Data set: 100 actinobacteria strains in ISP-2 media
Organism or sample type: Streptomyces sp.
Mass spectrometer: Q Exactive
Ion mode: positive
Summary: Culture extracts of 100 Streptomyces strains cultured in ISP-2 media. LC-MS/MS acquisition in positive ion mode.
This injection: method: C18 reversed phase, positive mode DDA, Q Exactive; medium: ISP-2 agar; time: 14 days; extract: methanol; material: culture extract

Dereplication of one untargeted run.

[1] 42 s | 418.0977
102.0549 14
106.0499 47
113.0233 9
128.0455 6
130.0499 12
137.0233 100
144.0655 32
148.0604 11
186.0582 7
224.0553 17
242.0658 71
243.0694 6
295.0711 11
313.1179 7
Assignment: C16H20NO12+; most likely C16H19NO12 as [M+H]+. No structure assigned. Estimated probability 0.99.
Peak formulas, by exact mass: 102.0549: C4H8NO2+; 106.0499: C3H8NO3+; 113.0233: C5H5O3+; 130.0499: C5H8NO3+; 137.0233: C7H5O3+; 144.0655: C6H10NO3+; 148.0604: C5H10NO4+; 224.0553: C10H10NO5+; 242.0658: C10H12NO6+

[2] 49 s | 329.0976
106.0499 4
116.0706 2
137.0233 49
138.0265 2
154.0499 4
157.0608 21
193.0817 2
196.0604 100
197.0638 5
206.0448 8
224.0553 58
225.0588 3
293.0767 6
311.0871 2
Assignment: C13H17N2O8+; most likely C13H16N2O8 as [M+H]+. No structure assigned. Estimated probability 1.00.
Candidates for C13H16N2O8 [M+H]+, with the chance of each: O=C(NC(CO)C(=O)NC(CO)C(=O)O)c1cccc(O)c1O (in silico) 9%; NC(CO)C(=O)OCC(NC(=O)c1cccc(O)c1O)C(=O)O 3%; something else 88%
Peak formulas, by exact mass: 137.0233: C7H5O3+; 154.0499: C7H8NO3+; 157.0608: C6H9N2O3+; 196.0604: C9H10NO4+; 206.0448: C10H8NO4+; 224.0553: C10H10NO5+; 293.0767: C13H13N2O6+ loss of 2 H2O

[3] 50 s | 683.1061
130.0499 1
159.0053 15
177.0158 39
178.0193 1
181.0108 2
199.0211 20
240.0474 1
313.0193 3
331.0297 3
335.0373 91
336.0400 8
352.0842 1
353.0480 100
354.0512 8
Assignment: C26H28NaO20+; most likely C13H14O10 as [2M+Na]+. No structure assigned. This ion alone may not settle the call. Estimated probability 0.92.
Peak formulas, by exact mass: 159.0053: C7H4NaO3+; 177.0158: C7H6NaO4+; 199.0211: C6H8NaO6+; 335.0373: C13H12NaO9+; 353.0480: C13H14NaO10+

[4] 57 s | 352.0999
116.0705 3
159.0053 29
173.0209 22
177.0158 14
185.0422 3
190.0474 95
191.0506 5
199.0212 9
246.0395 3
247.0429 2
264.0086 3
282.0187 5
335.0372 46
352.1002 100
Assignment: C14H19NNaO8+; most likely C14H19NO8 as [M+Na]+. No structure assigned. Estimated probability 0.99.
Peak formulas, by exact mass: 159.0053: C7H4NaO3+; 173.0209: C8H6NaO3+; 177.0158: C7H6NaO4+; 190.0474: C8H9NNaO3+; 199.0212: C6H8NaO6+; 352.1002: C14H19NNaO8+ (precursor)

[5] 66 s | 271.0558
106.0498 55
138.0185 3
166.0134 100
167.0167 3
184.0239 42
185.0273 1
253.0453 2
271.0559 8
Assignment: C10H11N2O7+; most likely C10H10N2O7 as [M+H]+. No structure assigned. Estimated probability 0.95.
Peak formulas, by exact mass: 166.0134: C7H4NO4+; 184.0239: C7H6NO5+ loss of C3H5NO2; 271.0559: C10H11N2O7+ (precursor)

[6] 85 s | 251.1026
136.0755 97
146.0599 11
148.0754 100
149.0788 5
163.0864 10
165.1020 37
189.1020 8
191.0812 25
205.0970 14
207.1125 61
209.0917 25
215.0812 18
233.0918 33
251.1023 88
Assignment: C12H15N2O4+; most likely C12H14N2O4 as [M+H]+. No structure assigned. Estimated probability 0.97.
Peak formulas, by exact mass: 136.0755: C8H10NO+; 146.0599: C9H8NO+; 148.0754: C9H10NO+; 163.0864: C9H11N2O+ loss of C3H4O3; 165.1020: C9H13N2O+ loss of C3H2O3; 189.1020: C11H13N2O+ loss of CH2O3; 191.0812: C10H11N2O2+ loss of C2H4O2; 205.0970: C11H13N2O2+ loss of CH2O2; 207.1125: C11H15N2O2+ loss of CO2; 209.0917: C10H13N2O3+ loss of C2H2O; 215.0812: C12H11N2O2+ loss of 2 H2O; 233.0918: C12H13N2O3+ loss of H2O; 251.1023: C12H15N2O4+ (precursor)

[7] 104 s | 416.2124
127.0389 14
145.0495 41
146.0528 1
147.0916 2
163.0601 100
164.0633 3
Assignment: C16H34NO11+; most likely C16H30O11 as [M+NH4]+. No structure assigned. Estimated probability 0.98.
Candidates for C16H30O11 [M+NH4]+, with the chance of each: CCCCOC1OC(CO)C(OC2OC(CO)C(O)C(O)C2O)C(O)C1O 9%; CC(C)(C)OC1OC(COC2OC(CO)C(O)C(O)C2O)C(O)C(O)C1O 4%; something else 87%
Peak formulas, by exact mass: 127.0389: C6H7O3+; 145.0495: C6H9O4+; 163.0601: C6H11O5+

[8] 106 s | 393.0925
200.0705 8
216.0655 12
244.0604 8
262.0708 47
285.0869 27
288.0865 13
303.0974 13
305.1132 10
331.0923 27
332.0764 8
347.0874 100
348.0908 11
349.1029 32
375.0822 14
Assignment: Tentative composition C17H17N2O9+. Estimated probability 0.60.
Peak formulas, by exact mass: 200.0705: C12H10NO2+; 216.0655: C12H10NO3+; 244.0604: C13H10NO4+; 262.0708: C13H12NO5+; 285.0869: C15H13N2O4+; 288.0865: C15H14NO5+; 303.0974: C15H15N2O5+ loss of C2H2O4; 305.1132: C15H17N2O5+ loss of C2O4; 331.0923: C16H15N2O6+ loss of CH2O3; 332.0764: C16H14NO7+ loss of CH3NO2; 347.0874: C16H15N2O7+ loss of CH2O2; 349.1029: C16H17N2O7+ loss of CO2; 375.0822: C17H15N2O8+ loss of H2O

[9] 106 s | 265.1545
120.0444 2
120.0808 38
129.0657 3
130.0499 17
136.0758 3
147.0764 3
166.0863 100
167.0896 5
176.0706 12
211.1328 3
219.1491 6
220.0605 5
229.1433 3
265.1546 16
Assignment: Ion formula C14H21N2O3+; adduct and structure open. Estimated probability 1.00.
Peak formulas, by exact mass: 120.0808: C8H10N+; 130.0499: C5H8NO3+; 166.0863: C9H12NO2+ loss of C5H9NO; 176.0706: C10H10NO2+ loss of C4H11NO; 219.1491: C13H19N2O+ loss of CH2O2; 265.1546: C14H21N2O3+ (precursor)

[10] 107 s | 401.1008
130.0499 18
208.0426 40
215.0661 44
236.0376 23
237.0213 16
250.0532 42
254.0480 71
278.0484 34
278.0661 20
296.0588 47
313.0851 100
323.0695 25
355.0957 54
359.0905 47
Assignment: C16H21N2O8S+; most likely C16H20N2O8S as [M+H]+. No structure assigned. Estimated probability 0.98.
Candidates for C16H20N2O8S [M+H]+, with the chance of each: CC(=O)NC(CSc1cc(CC(NC(C)=O)C(=O)O)cc(O)c1O)C(=O)O (in silico) 7%; CC(=O)NC(CSc1c(CC(NC(C)=O)C(=O)O)ccc(O)c1O)C(=O)O (in silico) 3%; something else 90%
Peak formulas, by exact mass: 130.0499: C5H8NO3+; 208.0426: C10H10NO2S+; 215.0661: C8H11N2O5+; 236.0376: C11H10NO3S+; 237.0213: C11H9O4S+; 250.0532: C12H12NO3S+; 254.0480: C11H12NO4S+; 278.0484: C13H12NO4S+; 278.0661: C13H12NO6+; 296.0588: C13H14NO5S+; 313.0851: C13H17N2O5S+ loss of C3H4O3; 323.0695: C14H15N2O5S+ loss of C2H6O3; 355.0957: C15H19N2O6S+ loss of CH2O2; 359.0905: C14H19N2O7S+ loss of C2H2O

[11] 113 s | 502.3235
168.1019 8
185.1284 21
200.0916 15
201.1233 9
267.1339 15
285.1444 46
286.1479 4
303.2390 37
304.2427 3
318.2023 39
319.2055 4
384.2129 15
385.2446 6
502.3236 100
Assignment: C23H44N5O7+; most likely C23H43N5O7 as [M+H]+. No structure assigned. Estimated probability 0.96.
Peak formulas, by exact mass: 168.1019: C9H14NO2+; 185.1284: C9H17N2O2+; 200.0916: C9H14NO4+; 267.1339: C13H19N2O4+; 285.1444: C13H21N2O5+; 303.2390: C14H31N4O3+; 318.2023: C14H28N3O5+; 384.2129: C18H30N3O6+; 385.2446: C18H33N4O5+; 502.3236: C23H44N5O7+ (precursor)

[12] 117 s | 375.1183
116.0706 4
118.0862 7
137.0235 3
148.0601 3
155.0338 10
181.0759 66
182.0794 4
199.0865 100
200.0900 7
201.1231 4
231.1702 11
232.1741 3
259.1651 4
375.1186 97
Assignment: C18H19N2O7+; most likely C18H18N2O7 as [M+H]+. No structure assigned. Estimated probability 0.94.
Candidates for C18H18N2O7 [M+H]+, with the chance of each: O=C(O)C1OC(OCc2nccc3c2[nH]c2ccccc23)C(O)C(O)C1O (in silico) 12%; something else 88%
Peak formulas, by exact mass: 118.0862: C5H12NO2+; 155.0338: C7H7O4+; 181.0759: C12H9N2+; 199.0865: C12H11N2O+; 375.1186: C18H19N2O7+ (precursor)

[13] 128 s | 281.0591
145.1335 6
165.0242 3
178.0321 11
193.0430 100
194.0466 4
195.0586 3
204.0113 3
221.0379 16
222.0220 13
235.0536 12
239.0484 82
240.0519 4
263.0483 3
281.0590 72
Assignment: Ion formula C12H13N2O4S+; adduct and structure open. Likely class: Carboxylic acids and derivatives. Estimated probability 1.00.
Peak formulas, by exact mass: 178.0321: C9H8NOS+; 193.0430: C9H9N2OS+ loss of C3H4O3; 221.0379: C10H9N2O2S+ loss of C2H4O2; 222.0220: C10H8NO3S+ loss of C2H5NO; 235.0536: C11H11N2O2S+ loss of CH2O2; 239.0484: C10H11N2O3S+ loss of C2H2O; 281.0590: C12H13N2O4S+ (precursor)

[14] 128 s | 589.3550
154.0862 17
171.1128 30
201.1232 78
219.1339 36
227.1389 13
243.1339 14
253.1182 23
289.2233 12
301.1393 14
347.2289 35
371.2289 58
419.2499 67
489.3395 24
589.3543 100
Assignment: C26H49N6O9+; most likely C26H48N6O9 as [M+H]+. No structure assigned. Estimated probability 0.96.
Peak formulas, by exact mass: 154.0862: C8H12NO2+; 171.1128: C8H15N2O2+; 219.1339: C9H19N2O4+; 227.1389: C11H19N2O3+; 243.1339: C11H19N2O4+; 289.2233: C13H29N4O3+; 347.2289: C15H31N4O5+; 419.2499: C18H35N4O7+; 489.3395: C22H45N6O6+; 589.3543: C26H49N6O9+ (precursor)

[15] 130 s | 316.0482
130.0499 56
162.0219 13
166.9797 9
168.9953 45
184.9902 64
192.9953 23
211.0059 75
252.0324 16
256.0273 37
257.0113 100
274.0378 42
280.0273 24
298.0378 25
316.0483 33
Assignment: C12H14NO7S+; most likely C12H13NO7S as [M+H]+. No structure assigned. Estimated probability 1.00.
Peak formulas, by exact mass: 130.0499: C5H8NO3+; 162.0219: C5H8NO3S+; 168.9953: C7H5O3S+; 184.9902: C7H5O4S+; 192.9953: C9H5O3S+; 211.0059: C9H7O4S+; 252.0324: C11H10NO4S+ loss of CH2O2 + H2O; 256.0273: C10H10NO5S+ loss of C2H4O2; 257.0113: C10H9O6S+ loss of C2H5NO; 274.0378: C10H12NO6S+ loss of C2H2O; 280.0273: C12H10NO5S+ loss of 2 H2O; 298.0378: C12H12NO6S+ loss of H2O; 316.0483: C12H14NO7S+ (precursor)

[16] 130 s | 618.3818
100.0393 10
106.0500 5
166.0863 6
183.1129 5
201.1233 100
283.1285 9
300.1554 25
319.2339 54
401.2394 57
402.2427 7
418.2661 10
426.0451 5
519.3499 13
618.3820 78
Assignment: C27H52N7O9+; most likely C27H51N7O9 as [M+H]+. No structure assigned. Estimated probability 0.99.
Candidates for C27H51N7O9 [M+H]+, with the chance of each: NCCCCCN(O)C(=O)CCC(=O)NCCCCCN(O)C(=O)CCC(=O)NCCCCCN(O)C(=O)CCC(N)=O (in silico) 13%; something else 87%
Peak formulas, by exact mass: 100.0393: C4H6NO2+; 106.0500: C3H8NO3+; 166.0863: C9H12NO2+; 183.1129: C9H15N2O2+; 283.1285: C13H19N2O5+; 319.2339: C14H31N4O4+; 401.2394: C18H33N4O6+; 418.2661: C18H36N5O6+; 519.3499: C23H47N6O7+ loss of C4H5NO2; 618.3820: C27H52N7O9+ (precursor)

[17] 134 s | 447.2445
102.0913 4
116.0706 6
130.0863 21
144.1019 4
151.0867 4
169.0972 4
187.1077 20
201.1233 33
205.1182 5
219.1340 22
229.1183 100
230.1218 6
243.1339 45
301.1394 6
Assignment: C19H35N4O8+; most likely C19H34N4O8 as [M+H]+. No structure assigned. Estimated probability 0.98.
Peak formulas, by exact mass: 116.0706: C5H10NO2+; 130.0863: C6H12NO2+; 187.1077: C8H15N2O3+; 205.1182: C8H17N2O4+; 219.1340: C9H19N2O4+; 229.1183: C10H17N2O4+; 243.1339: C11H19N2O4+; 301.1394: C13H21N2O6+

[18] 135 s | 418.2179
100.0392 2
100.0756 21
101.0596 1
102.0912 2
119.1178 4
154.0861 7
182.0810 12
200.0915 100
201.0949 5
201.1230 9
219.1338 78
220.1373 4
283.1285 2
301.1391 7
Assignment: C18H32N3O8+; most likely C18H31N3O8 as [M+H]+. No structure assigned. Estimated probability 0.92.
Peak formulas, by exact mass: 100.0756: C5H10NO+; 154.0861: C8H12NO2+; 182.0810: C9H12NO3+; 200.0915: C9H14NO4+; 219.1338: C9H19N2O4+; 301.1391: C13H21N2O6+

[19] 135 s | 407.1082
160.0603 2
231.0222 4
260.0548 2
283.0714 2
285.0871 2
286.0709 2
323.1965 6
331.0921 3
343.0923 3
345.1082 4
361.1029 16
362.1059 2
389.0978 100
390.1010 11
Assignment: Level 4: C18H18N2O9 | [M+H]+.
Peak formulas, by exact mass: 361.1029: C17H17N2O7+ loss of CH2O2; 389.0978: C18H17N2O8+ loss of H2O

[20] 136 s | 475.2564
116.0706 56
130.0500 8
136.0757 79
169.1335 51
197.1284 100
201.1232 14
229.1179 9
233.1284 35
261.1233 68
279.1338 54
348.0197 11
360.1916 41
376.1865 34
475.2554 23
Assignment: C24H35N4O6+; most likely C24H34N4O6 as [M+H]+. No structure assigned. Likely class: Polypeptides. Estimated probability 0.97.
Candidates for C24H34N4O6 [M+H]+, with the chance of each: CC(C)C(N)C(=O)N1CCCC1C(=O)NC(Cc1ccc(O)cc1)C(=O)N1CCCC1C(=O)O (in silico) 23%; something else 77%
Peak formulas, by exact mass: 116.0706: C5H10NO2+; 130.0500: C5H8NO3+; 136.0757: C8H10NO+; 169.1335: C9H17N2O+; 197.1284: C10H17N2O2+; 229.1179: C10H17N2O4+; 233.1284: C13H17N2O2+; 261.1233: C14H17N2O3+; 279.1338: C14H19N2O4+; 360.1916: C19H26N3O4+; 376.1865: C19H26N3O5+ loss of C5H9NO; 475.2554: C24H35N4O6+ (precursor)

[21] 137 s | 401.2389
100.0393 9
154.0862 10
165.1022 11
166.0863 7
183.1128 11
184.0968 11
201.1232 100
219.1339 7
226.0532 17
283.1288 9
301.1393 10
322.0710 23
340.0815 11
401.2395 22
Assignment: Ion formula C18H33N4O6+; adduct and structure open. May be an in-source fragment. Estimated probability 1.00.
Peak formulas, by exact mass: 100.0393: C4H6NO2+; 154.0862: C8H12NO2+; 165.1022: C9H13N2O+; 166.0863: C9H12NO2+; 183.1128: C9H15N2O2+; 184.0968: C9H14NO3+; 219.1339: C9H19N2O4+; 283.1288: C13H19N2O5+; 301.1393: C13H21N2O6+; 401.2395: C18H33N4O6+ (precursor)

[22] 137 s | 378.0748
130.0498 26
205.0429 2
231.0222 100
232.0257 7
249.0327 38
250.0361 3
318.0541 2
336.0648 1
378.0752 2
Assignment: C16H16N3O6S+; most likely C16H15N3O6S as [M+H]+. No structure assigned. Estimated probability 0.93.
Peak formulas, by exact mass: 130.0498: C5H8NO3+; 231.0222: C11H7N2O2S+; 249.0327: C11H9N2O3S+; 378.0752: C16H16N3O6S+ (precursor)

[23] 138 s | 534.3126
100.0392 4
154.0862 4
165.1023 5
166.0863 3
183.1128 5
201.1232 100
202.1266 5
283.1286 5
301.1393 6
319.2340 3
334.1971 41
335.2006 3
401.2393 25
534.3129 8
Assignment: C23H44N5O9+; most likely C23H43N5O9 as [M+H]+. No structure assigned. Estimated probability 0.98.
Peak formulas, by exact mass: 100.0392: C4H6NO2+; 154.0862: C8H12NO2+; 165.1023: C9H13N2O+; 183.1128: C9H15N2O2+; 283.1286: C13H19N2O5+; 301.1393: C13H21N2O6+; 334.1971: C14H28N3O6+; 401.2393: C18H33N4O6+; 534.3129: C23H44N5O9+ (precursor)

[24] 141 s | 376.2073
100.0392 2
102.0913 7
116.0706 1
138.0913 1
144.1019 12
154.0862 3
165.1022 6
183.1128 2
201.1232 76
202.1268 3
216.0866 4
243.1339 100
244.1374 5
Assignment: C16H30N3O7+; most likely C16H29N3O7 as [M+H]+. No structure assigned. Estimated probability 0.95.
Candidates for C16H29N3O7 [M+H]+, with the chance of each: CC(=O)N(O)CCCCCNC(=O)CCC(=O)N(O)CCCCC(=O)O (in silico) 22%; something else 78%
Peak formulas, by exact mass: 102.0913: C5H12NO+; 144.1019: C7H14NO2+; 165.1022: C9H13N2O+; 243.1339: C11H19N2O4+

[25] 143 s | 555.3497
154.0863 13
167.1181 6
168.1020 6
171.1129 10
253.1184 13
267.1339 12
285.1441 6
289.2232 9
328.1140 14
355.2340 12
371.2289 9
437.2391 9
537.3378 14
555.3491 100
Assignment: C26H47N6O7+; most likely C26H46N6O7 as [M+H]+. No structure assigned. Estimated probability 0.91.
Peak formulas, by exact mass: 154.0863: C8H12NO2+; 167.1181: C9H15N2O+; 168.1020: C9H14NO2+; 171.1129: C8H15N2O2+; 285.1441: C13H21N2O5+; 289.2232: C13H29N4O3+; 328.1140: C13H18N3O7+; 355.2340: C17H31N4O4+; 371.2289: C17H31N4O5+; 437.2391: C21H33N4O6+; 537.3378: C26H45N6O6+ loss of H2O; 555.3491: C26H47N6O7+ (precursor)

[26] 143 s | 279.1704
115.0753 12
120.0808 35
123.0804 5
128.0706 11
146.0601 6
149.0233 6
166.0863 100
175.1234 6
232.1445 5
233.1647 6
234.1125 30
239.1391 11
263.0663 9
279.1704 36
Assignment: C15H23N2O3+; most likely C15H22N2O3 as [M+H]+. No structure assigned. Estimated probability 0.90.
Peak formulas, by exact mass: 115.0753: C6H11O2+; 120.0808: C8H10N+; 123.0804: C8H11O+; 128.0706: C6H10NO2+; 146.0601: C9H8NO+; 149.0233: C8H5O3+; 166.0863: C9H12NO2+; 175.1234: C11H15N2+; 233.1647: C14H21N2O+ loss of CH2O2; 234.1125: C13H16NO3+ loss of C2H7N; 239.1391: C12H19N2O3+ loss of C3H4; 279.1704: C15H23N2O3+ (precursor)

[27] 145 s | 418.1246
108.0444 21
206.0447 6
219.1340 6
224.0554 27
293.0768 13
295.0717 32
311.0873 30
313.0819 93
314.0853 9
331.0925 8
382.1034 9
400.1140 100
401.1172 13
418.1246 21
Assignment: Best formula C19H19N3O8 as [M+H]+; not identified further.
Peak formulas, by exact mass: 108.0444: C6H6NO+; 206.0447: C10H8NO4+; 224.0554: C10H10NO5+; 293.0768: C13H13N2O6+; 295.0717: C16H11N2O4+; 311.0873: C13H15N2O7+; 313.0819: C16H13N2O5+; 331.0925: C16H15N2O6+ loss of C3H5NO2; 382.1034: C19H16N3O6+ loss of 2 H2O; 400.1140: C19H18N3O7+ loss of H2O; 418.1246: C19H20N3O8+ (precursor)

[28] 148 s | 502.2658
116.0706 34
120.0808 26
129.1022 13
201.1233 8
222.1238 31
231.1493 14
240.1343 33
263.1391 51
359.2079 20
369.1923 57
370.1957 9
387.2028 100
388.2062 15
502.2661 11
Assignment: C25H36N5O6+; most likely C25H35N5O6 as [M+H]+. No structure assigned. Estimated probability 0.90.
Candidates for C25H35N5O6 [M+H]+, with the chance of each: NCCCCC(NC(=O)C1CCC(=O)N1)C(=O)NC(Cc1ccccc1)C(=O)N1CCCC1C(=O)O (in silico) 20%; something else 80%
Peak formulas, by exact mass: 116.0706: C5H10NO2+; 120.0808: C8H10N+; 129.1022: C6H13N2O+; 222.1238: C11H16N3O2+; 231.1493: C14H19N2O+; 240.1343: C11H18N3O3+; 263.1391: C14H19N2O3+; 359.2079: C19H27N4O3+; 369.1923: C20H25N4O3+; 387.2028: C20H27N4O4+; 502.2661: C25H36N5O6+ (precursor)

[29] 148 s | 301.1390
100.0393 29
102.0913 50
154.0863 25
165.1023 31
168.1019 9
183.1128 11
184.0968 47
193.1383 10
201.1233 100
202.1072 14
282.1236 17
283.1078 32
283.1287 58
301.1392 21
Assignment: Ion formula C13H21N2O6+; adduct and structure open. Estimated probability 1.00.
Peak formulas, by exact mass: 100.0393: C4H6NO2+; 102.0913: C5H12NO+; 154.0863: C8H12NO2+; 165.1023: C9H13N2O+; 168.1019: C9H14NO2+; 183.1128: C9H15N2O2+; 184.0968: C9H14NO3+; 202.1072: C9H16NO4+ loss of C4H5NO2; 283.1287: C13H19N2O5+ loss of H2O; 301.1392: C13H21N2O6+ (precursor)

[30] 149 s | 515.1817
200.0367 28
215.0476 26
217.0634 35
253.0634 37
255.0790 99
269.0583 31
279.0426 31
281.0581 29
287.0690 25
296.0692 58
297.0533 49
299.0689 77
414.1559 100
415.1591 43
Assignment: No confident match or formula.

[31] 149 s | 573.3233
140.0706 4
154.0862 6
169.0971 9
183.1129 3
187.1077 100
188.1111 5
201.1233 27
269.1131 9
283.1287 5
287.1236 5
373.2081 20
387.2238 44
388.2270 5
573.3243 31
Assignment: 1,11,21-trihydroxy-1,6,11,16,21,26-hexazacyclohentriacontane-2,5,12,15,22,25-hexone, C25H44N6O9, [M+H]+, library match (level 2). SMILES C1CCNC(=O)CCC(=O)N(O)CCCCCNC(=O)CCC(=O)N(O)CCCCNC(=O)CCC(=O)N(O)C1.
Peak formulas, by exact mass: 140.0706: C7H10NO2+; 154.0862: C8H12NO2+; 169.0971: C8H13N2O2+; 183.1129: C9H15N2O2+; 187.1077: C8H15N2O3+; 373.2081: C16H29N4O6+; 387.2238: C17H31N4O6+; 573.3243: C25H45N6O9+ (precursor)

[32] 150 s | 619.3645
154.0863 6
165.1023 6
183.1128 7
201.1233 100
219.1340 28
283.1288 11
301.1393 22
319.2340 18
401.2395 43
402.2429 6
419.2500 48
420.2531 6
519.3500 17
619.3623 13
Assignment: C27H51N6O10+; most likely C27H50N6O10 as [M+H]+. No structure assigned. Likely class: Fatty Acyls. Estimated probability 0.93.
Candidates for C27H50N6O10 [M+H]+, with the chance of each: Desferrioxamine G1, NCCCCCN(O)C(=O)CCC(O)=NCCCCCN(O)C(=O)CCC(O)=NCCCCCN(O)C(=O)CCC(=O)O 30%; something else 70%
Peak formulas, by exact mass: 154.0863: C8H12NO2+; 165.1023: C9H13N2O+; 183.1128: C9H15N2O2+; 219.1340: C9H19N2O4+; 319.2340: C14H31N4O4+; 419.2500: C18H35N4O7+; 519.3500: C23H47N6O7+; 619.3623: C27H51N6O10+ (precursor)

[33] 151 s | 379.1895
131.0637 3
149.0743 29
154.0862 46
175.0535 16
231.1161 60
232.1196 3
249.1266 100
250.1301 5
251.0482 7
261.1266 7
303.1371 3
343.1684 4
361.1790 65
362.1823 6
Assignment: C16H31N2O6S+; most likely C16H30N2O6S as [M+H]+. No structure assigned. Estimated probability 0.98.
Peak formulas, by exact mass: 149.0743: C5H13N2OS+; 154.0862: C8H12NO2+; 231.1161: C10H19N2O2S+; 249.1266: C10H21N2O3S+; 261.1266: C11H21N2O3S+; 361.1790: C16H29N2O5S+ loss of H2O
